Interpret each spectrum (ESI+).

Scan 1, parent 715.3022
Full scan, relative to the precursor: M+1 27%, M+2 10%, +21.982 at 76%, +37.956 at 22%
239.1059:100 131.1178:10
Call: Unassigned. RT 9.8 min. Energy setting: 50.

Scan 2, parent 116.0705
70.0651:100[C4H8N+ pyrrolinium (proline/pyrrolidine immonium)] 116.0708:25[C5H10NO2+ (precursor)] 72.0807:14[C4H10N+ loss of CO2] 98.0966:9 73.0841:8 42.0658:7 54.8974:6
Call: Proline, O=C(O)C1CCCN1; C5H9NO2, [M+H]+. No standard was run. RT 9.8 min. Energy setting: 50.
Ranked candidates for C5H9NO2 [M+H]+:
- 94% Proline, O=C(O)C1CCCN1
- 6% other

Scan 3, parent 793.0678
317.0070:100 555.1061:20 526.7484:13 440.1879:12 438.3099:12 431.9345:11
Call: No confident match or formula. RT 9.8 min. Energy setting: 50.

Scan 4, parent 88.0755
88.0756:100[C4H10NO+ (precursor)] 70.0650:82[C4H8N+ loss of H2O] 43.0178:21[C2H3O+ loss of C2H7N] 45.9758:14
Call: Composition C4H10NO+; not identified further. May be an in-source fragment. RT 9.8 min. Energy setting: 50.

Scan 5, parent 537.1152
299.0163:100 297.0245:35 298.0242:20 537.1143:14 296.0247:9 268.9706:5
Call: No annotation. RT 9.8 min. Energy setting: 50.

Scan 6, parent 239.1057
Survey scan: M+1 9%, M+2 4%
239.1058:100[C8H19N2O4S+ (precursor)] 131.1178:21[C6H15N2O+] 88.0755:10[C4H10NO+] 70.0650:6[C4H8N+] 152.0374:6[C4H10NO3S+ loss of C4H9NO] 112.0995:4 84.0806:4[C5H10N+] 128.0941:3 99.0916:2[C5H11N2+] 192.0567:2 143.1175:2[C7H15N2O+ loss of CH4O3S] 237.0905:1 97.0759:1[C5H9N2+] 221.0955:1[C8H17N2O3S+ loss of H2O] 164.0373:1[C5H10NO3S+ loss of C3H9NO] 100.0756:1[C5H10NO+] 195.0779:1
Call: Putatively 4-(2-Hydroxyethyl)-1-piperazineethanesulfonic acid (C8H18N2O4S, [M+H]+): O=S(=O)([O-])CCN1CC[NH+](CCO)CC1 No standard was run, so an isomer is possible. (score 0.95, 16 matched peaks) Possibly an in-source product of scan 1. RT 9.8 min. Energy setting: 50.

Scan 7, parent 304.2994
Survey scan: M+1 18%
91.0541:100[C7H7+] 304.2997:58[C21H38N+ (precursor)] 58.0651:36[C3H8N+] 212.2372:23[C14H30N+ loss of C7H8]
Call: [M]+ of C21H38N: Benzododecinium, CCCCCCCCCCCC[N+](C)(C)Cc1ccccc1, or an isomer much like it. Likely class: Benzene and substituted derivatives. RT 9.8 min. Energy setting: 50.
Ranked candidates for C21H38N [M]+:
- 97% Benzododecinium, CCCCCCCCCCCC[N+](C)(C)Cc1ccccc1
- 3% other

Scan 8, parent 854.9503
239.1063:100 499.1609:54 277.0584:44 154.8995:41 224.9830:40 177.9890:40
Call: No annotation. RT 9.8 min. Energy setting: 50.

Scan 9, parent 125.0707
125.0711:100[C6H9N2O+ (precursor)] 107.0606:71[C6H7N2+ loss of H2O] 80.0497:30[C5H6N+ loss of CH3NO]
Call: Likely formula C6H8N2O ([M+H]+, ion C6H9N2O+). RT 9.8 min. Energy setting: 50.
Ranked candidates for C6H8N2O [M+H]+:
- 23% 2,4-diaminophenol, Nc1ccc(O)c(N)c1
- 11% 4-aminopyridine-3-methanol, Nc1ccncc1CO
- 7% 1H-1,4-diazepin-2-ylmethanol, OCC1=CN=CC=CN1
- 4% 5-Methyl-2-pyrazinemethanol, Cc1cnc(CO)cn1
- 55% other

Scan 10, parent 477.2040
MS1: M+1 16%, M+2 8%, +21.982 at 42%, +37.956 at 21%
239.1058:100 131.1178:14[C6H15N2O+] 88.0756:7[C4H10NO+] 152.0374:5[C4H10NO3S+]
Call: Composition C16H37N4O8S2+; not identified further. Likely class: Diazinanes. RT 9.8 min. Energy setting: 50.

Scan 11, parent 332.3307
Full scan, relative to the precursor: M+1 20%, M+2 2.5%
91.0541:100[C7H7+] 332.3309:59[C23H42N+ (precursor)] 58.0651:34[C3H8N+] 240.2682:22[C16H34N+ loss of C7H8]
Call: Composition C23H42N+; not identified further. RT 9.8 min. Energy setting: 50.

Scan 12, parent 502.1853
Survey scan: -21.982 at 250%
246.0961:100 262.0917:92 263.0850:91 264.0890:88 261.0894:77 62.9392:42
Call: No annotation. RT 9.8 min. Energy setting: 50.

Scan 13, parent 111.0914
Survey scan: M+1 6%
111.0916:100[C6H11N2+ (precursor)] 70.0651:20[C4H8N+ loss of C2H3N] 43.0542:1[C3H7+ loss of C3H4N2] 42.0338:1[C2H4N+ loss of C4H7N]
Call: Composition C6H11N2+; not identified further. RT 9.8 min. Energy setting: 50.

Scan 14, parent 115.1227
72.0807:100[C4H10N+ loss of C2H5N] 55.0542:23[C4H7+ loss of C2H8N2] 70.0652:9[C4H8N+ loss of C2H7N] 44.0495:8[C2H6N+ loss of C4H9N] 115.1235:6[C6H15N2+ (precursor)] 45.0528:5
Call: Likely formula C6H14N2 ([M+H]+, ion C6H15N2+). RT 9.8 min. Energy setting: 50.
Ranked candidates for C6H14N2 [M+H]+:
- 5% 2,4,5-trimethylimidazolidine, CC1NC(C)C(C)N1
- 4% 2-methyl-1,3-diazepane, CC1NCCCCN1
- 4% N'-ethenylbutane-1,4-diamine, C=CNCCCCN
- 3% 2-(aziridin-1-yl)-2-methylpropan-1-amine, CC(C)(CN)N1CC1
- 84% other

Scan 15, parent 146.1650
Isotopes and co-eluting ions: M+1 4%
72.0807:100[C4H10N+ (*CCCCN)] 112.1120:22 58.0651:12[C3H8N+ loss of C4H12N2] 146.1656:9[C7H20N3+ (precursor)] 84.0807:9 129.1389:7[C7H17N2+ loss of NH3] 75.0914:5[C3H11N2+ loss of C4H9N]
Call: spermidine, C7H19N3, [M+H]+, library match (level 2). SMILES NCCCCNCCCN. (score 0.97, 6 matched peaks). RT 9.8 min. Energy setting: 50.

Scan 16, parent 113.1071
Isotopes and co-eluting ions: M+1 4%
113.1072:100[C6H13N2+ (precursor)] 70.0651:31[C4H8N+ loss of C2H5N] 96.0808:20[C6H10N+ loss of NH3] 44.0494:9[C2H6N+ loss of C4H7N] 42.0337:4[C2H4N+ loss of C4H9N] 67.0205:2 100.9359:2
Call: Composition C6H13N2+; not identified further. RT 9.8 min. Energy setting: 50.

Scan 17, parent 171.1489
72.0443:100[C3H6NO+ loss of C6H13N] 46.0651:68[C2H8N+] 83.0857:31[C6H11+ loss of C3H8N2O] 171.1489:29[C9H19N2O+ (precursor)] 55.0544:24[C4H7+] 108.0128:21
Call: Likely formula C9H18N2O ([M+H]+, ion C9H19N2O+). RT 9.8 min. Energy setting: 50.
Ranked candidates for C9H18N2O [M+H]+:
- 15% 3-Cyclohexyl-1,1-dimethylurea, CN(C)C(=O)NC1CCCCC1
- 6% 1-Cyclohexyl-3-ethylurea, CCNC(=O)NC1CCCCC1
- 79% other

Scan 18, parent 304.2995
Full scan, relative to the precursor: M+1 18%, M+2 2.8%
91.0539:100[C7H7+] 58.0652:55[C3H8N+] 92.0577:42 264.9576:18 213.2453:17 233.0809:16 99.0610:15
Call: [M]+ of C21H38N: Benzododecinium, CCCCCCCCCCCC[N+](C)(C)Cc1ccccc1, or an isomer much like it. RT 9.9 min. Energy setting: 50.
Ranked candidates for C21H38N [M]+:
- 48% Benzododecinium, CCCCCCCCCCCC[N+](C)(C)Cc1ccccc1
- 52% other

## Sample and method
Source: Homo sapiens (uninfected)
Mass spectrometer: Thermo Orbitrap Exploris 240
Sample metadata: time: 8 h; material: red blood cells; health: uninfected; treatment: vehicle (DMSO); chromatography: HILIC; Atlantis Premier BEH Z-HILIC (100 x 2.1mm, 1.7um)
Title: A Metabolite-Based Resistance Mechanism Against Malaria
